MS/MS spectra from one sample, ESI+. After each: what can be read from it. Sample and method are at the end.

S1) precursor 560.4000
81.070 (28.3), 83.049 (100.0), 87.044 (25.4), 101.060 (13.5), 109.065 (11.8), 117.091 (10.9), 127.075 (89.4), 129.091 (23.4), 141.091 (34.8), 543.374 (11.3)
Ion C26H58NO11+, likely [M+NH4]+ of C26H54O11; structure open. It comes off at 206 s.
Annotated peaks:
543.374 C26H55O11+ (loss of NH3)
141.091 C8H13O2+
129.091 C7H13O2+
127.075 C7H11O2+
117.091 C6H13O2+
109.065 C7H9O+
101.060 C5H9O2+
87.044 C4H7O2+
83.049 C5H7O+
81.070 C6H9+

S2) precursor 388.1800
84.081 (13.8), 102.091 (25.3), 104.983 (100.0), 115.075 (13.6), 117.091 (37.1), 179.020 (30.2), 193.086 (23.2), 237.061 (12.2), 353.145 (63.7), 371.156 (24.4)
Ion formula C15H34NO6S2+; adduct and structure open. It comes off at 199 s.
Annotated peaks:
371.156 C15H31O6S2+ (loss of NH3)
353.145 C15H29O5S2+ (loss of H2O + NH3)
193.086 C11H13O3+
179.020 C6H11O2S2+
117.091 C6H13O2+
115.075 C6H11O2+

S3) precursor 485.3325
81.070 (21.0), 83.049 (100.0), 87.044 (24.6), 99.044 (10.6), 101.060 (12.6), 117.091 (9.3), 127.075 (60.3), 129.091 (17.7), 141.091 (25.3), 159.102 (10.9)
Ion C23H49O10+, likely [M+H]+ of C23H48O10; structure open. Likely class: Organooxygen compounds. It comes off at 194 s.
Annotated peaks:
159.102 C8H15O3+
141.091 C8H13O2+
129.091 C7H13O2+
127.075 C7H11O2+
117.091 C6H13O2+
101.060 C5H9O2+
99.044 C5H7O2+
87.044 C4H7O2+
83.049 C5H7O+
81.070 C6H9+

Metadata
MS platform: Q-Exactive
Run type: blank
Study: Corn Time Laps II
Accession: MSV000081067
